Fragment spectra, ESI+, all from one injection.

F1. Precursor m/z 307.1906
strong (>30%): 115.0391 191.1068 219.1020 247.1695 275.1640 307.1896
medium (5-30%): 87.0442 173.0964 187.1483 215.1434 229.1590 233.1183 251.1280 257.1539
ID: The ion is C18H27O4+. Estimated probability 1.00. Retention time: 590 s.
Annotated peaks: 87.0442 C4H7O2+; 115.0391 C5H7O3+ (C13H20O lost); 173.0964 C12H13O+ (C6H14O3 lost); 187.1483 C14H19+ (C4H8O4 lost); 191.1068 C12H15O2+ (C6H12O2 lost); 215.1434 C15H19O+ (C3H8O3 lost); 219.1020 C13H15O3+ (C5H12O lost); 229.1590 C16H21O+ (C2H6O3 lost); 233.1183 C14H17O3+ (C4H10O lost); 247.1695 C16H23O2+ (C2H4O2 lost); 251.1280 C14H19O4+ (C4H8 lost); 257.1539 C17H21O2+ (CH6O2 lost); 275.1640 C17H23O3+ (CH4O lost); 307.1896 precursor

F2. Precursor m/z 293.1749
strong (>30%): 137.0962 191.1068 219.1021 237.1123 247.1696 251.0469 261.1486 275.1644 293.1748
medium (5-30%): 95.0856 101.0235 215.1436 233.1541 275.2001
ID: The ion is C17H25O4+. Estimated probability 1.00. Retention time: 591 s.
Annotated peaks: 95.0856 C7H11+ (C10H14O4 lost); 101.0235 C4H5O3+ (C13H20O lost); 137.0962 C9H13O+ (C8H12O3 lost); 191.1068 C12H15O2+ (C5H10O2 lost); 215.1436 C15H19O+ (C2H6O3 lost); 219.1021 C13H15O3+ (C4H10O lost); 233.1541 C15H21O2+ (C2H4O2 lost); 237.1123 C13H17O4+ (C4H8 lost); 247.1696 C16H23O2+ (CH2O2 lost); 261.1486 C16H21O3+ (CH4O lost); 275.1644 C17H23O3+ (H2O lost); 293.1748 precursor

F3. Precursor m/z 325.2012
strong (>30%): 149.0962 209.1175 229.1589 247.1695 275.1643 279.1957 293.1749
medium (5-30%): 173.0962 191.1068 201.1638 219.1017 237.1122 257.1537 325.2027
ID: The ion is C18H29O5+. Estimated probability 1.00. Retention time: 595 s.
Annotated peaks: 149.0962 C10H13O+ (C8H16O4 lost); 173.0962 C12H13O+ (C6H16O4 lost); 191.1068 C12H15O2+ (C6H14O3 lost); 201.1638 C15H21+ (C3H8O5 lost); 209.1175 C12H17O3+ (C6H12O2 lost); 229.1589 C16H21O+ (C2H8O4 lost); 237.1122 C13H17O4+ (C5H12O lost); 247.1695 C16H23O2+ (C2H6O3 lost); 257.1537 C17H21O2+ (CH8O3 lost); 275.1643 C17H23O3+ (CH6O2 lost); 279.1957 C17H27O3+ (CH2O2 lost); 293.1749 C17H25O4+ (CH4O lost); 325.2027 precursor

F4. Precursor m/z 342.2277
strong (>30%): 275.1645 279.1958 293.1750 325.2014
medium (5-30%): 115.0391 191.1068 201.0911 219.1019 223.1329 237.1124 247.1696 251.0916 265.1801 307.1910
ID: C18H32NO5+; most likely C18H28O5 as [M+NH4]+. No structure assigned. Estimated probability 0.94. Retention time: 592 s.
Annotated peaks: 115.0391 C5H7O3+; 223.1329 C13H19O3+ (C5H13NO2 lost); 247.1696 C16H23O2+ (C2H9NO3 lost); 265.1801 C16H25O3+ (C2H7NO2 lost); 275.1645 C17H23O3+ (CH9NO2 lost); 279.1958 C17H27O3+ (CH5NO2 lost); 293.1750 C17H25O4+ (CH7NO lost); 307.1910 C18H27O4+ (H2O + NH3 lost); 325.2014 C18H29O5+ (NH3 lost)

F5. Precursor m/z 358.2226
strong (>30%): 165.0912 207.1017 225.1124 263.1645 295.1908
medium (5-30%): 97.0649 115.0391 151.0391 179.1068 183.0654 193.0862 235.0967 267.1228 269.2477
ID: C18H32NO6+; most likely C18H28O6 as [M+NH4]+. No structure assigned. Estimated probability 0.98. Retention time: 593 s.
Annotated peaks: 97.0649 C6H9O+; 115.0391 C5H7O3+; 151.0391 C8H7O3+; 165.0912 C10H13O2+ (C8H19NO4 lost); 179.1068 C11H15O2+ (C7H17NO4 lost); 183.0654 C9H11O4+ (C9H21NO2 lost); 193.0862 C11H13O3+ (C7H19NO3 lost); 225.1124 C12H17O4+ (C6H15NO2 lost); 263.1645 C16H23O3+ (C2H9NO3 lost); 295.1908 C17H27O4+ (CH5NO2 lost)

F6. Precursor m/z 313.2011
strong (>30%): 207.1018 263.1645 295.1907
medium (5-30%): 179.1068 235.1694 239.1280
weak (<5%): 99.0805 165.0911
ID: The ion is C17H29O5+. Estimated probability 0.99. Retention time: 593 s.
Annotated peaks: 179.1068 C11H15O2+ (C6H14O3 lost); 235.1694 C15H23O2+ (C2H6O3 lost); 239.1280 C13H19O4+ (C4H10O lost); 263.1645 C16H23O3+ (CH6O2 lost); 295.1907 C17H27O4+ (H2O lost)

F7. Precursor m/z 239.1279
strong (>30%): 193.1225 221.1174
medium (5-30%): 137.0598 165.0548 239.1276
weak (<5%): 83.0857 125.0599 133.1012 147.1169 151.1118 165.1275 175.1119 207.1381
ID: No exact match. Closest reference: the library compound, CC(C(=O)O)=C1CCC2(C)CCC(O)C(C)C2C1=O ([M+H]+ 267.1591), shifted by -28.0313 (-C2H4). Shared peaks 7, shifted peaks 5. That gives C13H18O4 ([M+H]+). Treat the relationship as a lead only. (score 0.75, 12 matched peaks). Retention time: 589 s.
Annotated peaks: 83.0857 C6H11+ (C7H8O4 lost); 133.1012 C10H13+ (C3H6O4 lost); 147.1169 C11H15+ (C2H4O4 lost); 165.1275 C11H17O+ (C2H2O3 lost); 175.1119 C12H15O+ (CH2O2 + H2O lost); 193.1225 C12H17O2+ (CH2O2 lost); 221.1174 C13H17O3+ (H2O lost); 239.1276 precursor

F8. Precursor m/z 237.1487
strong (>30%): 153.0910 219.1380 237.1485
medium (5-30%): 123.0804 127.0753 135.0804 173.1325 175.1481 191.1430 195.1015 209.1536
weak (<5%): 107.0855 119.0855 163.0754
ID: The ion is C14H21O3+. Estimated probability 1.00. Retention time: 593 s.
Annotated peaks: 107.0855 C8H11+ (C6H10O3 lost); 119.0855 C9H11+ (C5H10O3 lost); 123.0804 C8H11O+ (C6H10O2 lost); 127.0753 C7H11O2+ (C7H10O lost); 135.0804 C9H11O+ (C5H10O2 lost); 153.0910 C9H13O2+ (C5H8O lost); 163.0754 C10H11O2+ (C4H10O lost); 173.1325 C13H17+ (CH2O2 + H2O lost); 175.1481 C13H19+ (CH2O3 lost); 191.1430 C13H19O+ (CH2O2 lost); 195.1015 C11H15O3+ (C3H6 lost); 209.1536 C13H21O2+ (CO lost); 219.1380 C14H19O2+ (H2O lost); 237.1485 precursor

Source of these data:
Source given for the study: Ocean Environmental Samples
Mass spectrometer: Q Exactive
Study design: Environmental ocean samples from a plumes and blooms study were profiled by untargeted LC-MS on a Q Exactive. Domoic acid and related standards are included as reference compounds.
Method: Q Exactive LC-MS
Title: 220420 PlumesBlooms EnvMetabOrbi
Keywords: Ocean
